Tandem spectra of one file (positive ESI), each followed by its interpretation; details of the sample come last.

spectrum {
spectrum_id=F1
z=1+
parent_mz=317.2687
    55.055 <334> = C4H7+
    57.070 <699> = C4H9+
    67.055 <333> = C5H7+
    69.070 <937> = C5H9+
    81.070 <579> = C6H9+
    83.086 <999> = C6H11+
    85.101 <360>
    95.086 <659> = C7H11+
    97.101 <954> = C7H13+
    109.101 <502> = C8H13+
    111.117 <469> = C8H15+
    113.096 <216>
    121.101 <268>
    123.117 <232> = C9H15+
    133.101 <280> = C10H13+
    135.117 <243> = C10H15+
    147.117 <220> = C11H15+
    149.133 <230> = C11H17+
    161.133 <277> = C12H17+
    245.227 <411> = C18H29+ loss of H8O4
    263.238 <372> = C18H31O+ loss of 3 H2O
    299.259 <509> = C18H35O3+ loss of H2O
}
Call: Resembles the [M+CH3OH+H]+ spectrum of Nephromopsic acid (CCCCCCCCCCCCCC1OC(=O)C(C)C1C(=O)O, m/z 359.2792); the precursor differs by -C2H2O. 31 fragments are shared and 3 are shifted. So [M+CH3OH+H]+ of C17H32O3. The link is tentative. tR 10.7 min.

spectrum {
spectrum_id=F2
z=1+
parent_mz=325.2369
    55.055 <262> = C4H7+
    67.055 <450> = C5H7+
    69.070 <244> = C5H9+
    71.086 <355> = C5H11+
    81.070 <428> = C6H9+
    83.086 <278> = C6H11+
    87.081 <284> = C5H11O+
    93.070 <275> = C7H9+
    95.086 <506> = C7H11+
    97.101 <224> = C7H13+
    99.080 <235> = C6H11O+
    109.101 <607> = C8H13+
    121.102 <205>
    125.096 <303> = C8H13O+
    137.096 <284> = C9H13O+
    139.112 <362> = C9H15O+
    151.112 <358> = C10H15O+
    155.107 <481> = C9H15O2+
    275.201 <634>
    293.212 <999>
    307.228 <309> = C19H31O3+ loss of H2O
    325.237 <453> = C19H33O4+ precursor
}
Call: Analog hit: FA 18:3;O | [M+H]+ | delta +30.0106 | +CH2O. 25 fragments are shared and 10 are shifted. That gives C19H32O4 ([M+H]+). Treat the relationship as a lead only. tR 10.9 min.

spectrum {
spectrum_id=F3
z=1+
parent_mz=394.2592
    55.055 <54> = C4H7+
    71.086 <245> = C5H11+
    83.086 <72> = C6H11+
    97.101 <198> = C7H13+
    99.081 <113> = C6H11O+
    107.086 <51> = C8H11+
    125.096 <212> = C8H13O+
    136.076 <75> = C8H10NO+
    148.076 <165> = C9H10NO+
    171.102 <46> = C9H15O3+
    189.113 <105> = C9H17O4+
    206.154 <999> = C13H20NO+
    224.165 <156> = C13H22NO2+
    232.135 <44>
    260.165 <673> = C16H22NO2+
    278.176 <612> = C16H24NO3+
    296.186 <91> = C16H26NO4+ loss of C6H10O
    358.239 <62> = C22H32NO3+ loss of 2 H2O
    376.249 <209> = C22H34NO4+ loss of H2O
    394.259 <200> = C22H36NO5+ precursor
}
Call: The ion is C22H36NO5+. (p = 0.99). tR 10.9 min.

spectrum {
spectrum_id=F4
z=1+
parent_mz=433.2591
    57.070 <648> = C4H9+
    71.086 <999> = C5H11+
    74.097 <49>
    85.101 <764> = C6H13+
    109.101 <48> = C8H13+
    147.117 <46> = C11H15+
    149.024 <641> = C8H5O3+
    159.117 <45> = C12H15+
    161.133 <60> = C12H17+
    173.133 <49> = C13H17+
    281.229 <79>
    298.032 <47>
    309.222 <113> = C22H29O+
    327.231 <201> = C22H31O2+
    341.248 <93> = C23H33O2+ loss of C2H4O4
    355.226 <79> = C23H31O3+ loss of C2H6O3
    369.242 <55> = C24H33O3+ loss of CH2O2 + H2O
    387.255 <109> = C24H35O4+ loss of CH2O2
    415.249 <170> = C25H35O5+ loss of H2O
}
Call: The ion is best explained as C25H37O6+. tR 10.9 min.

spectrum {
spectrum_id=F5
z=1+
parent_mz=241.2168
    55.055 <83> = C4H7+
    57.070 <69> = C4H9+
    67.055 <132> = C5H7+
    69.070 <156> = C5H9+
    71.050 <59> = C4H7O+
    71.086 <31> = C5H11+
    81.070 <250> = C6H9+
    83.086 <175> = C6H11+
    85.065 <35> = C5H9O+
    93.070 <89> = C7H9+
    95.086 <254> = C7H11+
    97.101 <104> = C7H13+
    107.086 <89> = C8H11+
    109.101 <270> = C8H13+
    121.101 <114>
    123.117 <171> = C9H15+
    135.117 <150>
    149.133 <126>
    163.148 <50> = C12H19+ loss of C3H10O2
    200.201 <84>
    205.195 <101> = C15H25+ loss of 2 H2O
    241.217 <999> = C15H29O2+ precursor
}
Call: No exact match. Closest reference: FA 16:1 ([M+H]+ 255.2319), shifted by -14.0157 (-CH2). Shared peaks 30, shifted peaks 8. That gives C15H28O2 ([M+H]+). Probably one CH2 fewer (demethylated form or lower homolog); the site is not known. tR 11.0 min.

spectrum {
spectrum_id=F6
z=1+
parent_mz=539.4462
    67.055 <321> = C5H7+
    81.070 <312> = C6H9+
    95.086 <295> = C7H11+
    109.101 <267> = C8H13+
    131.086 <225> = C10H11+
    143.086 <171> = C11H11+
    145.101 <564> = C11H13+
    157.101 <187> = C12H13+
    159.117 <211> = C12H15+
    171.117 <172> = C13H15+
    173.133 <176> = C13H17+
    183.117 <159> = C14H15+
    185.133 <191> = C14H17+
    187.148 <480> = C14H19+
    197.133 <199> = C15H17+
    199.148 <254> = C15H19+
    201.164 <369> = C15H21+
    211.148 <182> = C16H19+
    253.195 <172> = C19H25+
    503.424 <187> = C36H55O+ loss of 2 H2O
    521.436 <999> = C36H57O2+ loss of H2O
    539.446 <332> = C36H59O3+ precursor
}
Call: Ion formula probably C36H59O3+. (p = 0.78). tR 11.1 min.

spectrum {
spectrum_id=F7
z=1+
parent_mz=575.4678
    55.055 <218> = C4H7+
    67.055 <385> = C5H7+
    69.070 <274> = C5H9+
    71.086 <264> = C5H11+
    81.070 <573> = C6H9+
    83.086 <328> = C6H11+
    93.070 <267> = C7H9+
    95.086 <520> = C7H11+
    97.101 <480> = C7H13+
    107.086 <344> = C8H11+
    109.101 <334> = C8H13+
    119.086 <373> = C9H11+
    121.101 <264>
    123.117 <205> = C9H15+
    125.096 <394> = C8H13O+
    135.117 <226> = C10H15+
    145.101 <255> = C11H13+
    161.133 <231> = C12H17+
    175.148 <289> = C13H19+
    371.331 <242> = C26H43O+
    389.342 <999> = C26H45O2+
    557.457 <296> = C36H61O4+ loss of H2O
}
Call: Ion formula probably C36H63O5+. This ion alone may not settle the call. (p = 0.85). tR 11.1 min.

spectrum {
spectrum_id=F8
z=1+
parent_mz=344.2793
    67.055 <843> = C5H7+
    69.070 <319> = C5H9+
    71.050 <897> = C4H7O+
    81.070 <999> = C6H9+
    83.086 <266> = C6H11+
    93.070 <505> = C7H9+
    95.086 <440> = C7H11+
    105.033 <305> = C7H5O+
    107.086 <231> = C8H11+
    109.101 <652> = C8H13+
    111.081 <232> = C7H11O+
    119.086 <236> = C9H11+
    121.101 <274>
    123.117 <350> = C9H15+
    139.112 <290> = C9H15O+
    155.107 <584> = C9H15O2+
    155.143 <704> = C10H19O+
    163.076 <381> = C10H11O2+
    164.079 <281>
    173.118 <761> = C9H17O3+
    277.217 <808> = C18H29O2+ loss of CH9NO2
    281.247 <472> = C18H33O2+ loss of CH5NO2
}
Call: The ion is C19H38NO4+. (p = 1.00). tR 11.2 min.

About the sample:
Instrument: Q Exactive
Method: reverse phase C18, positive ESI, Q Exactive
Extract: methanol-water 1:1
Material: Tomato
Title: Burger ingredients common human diet
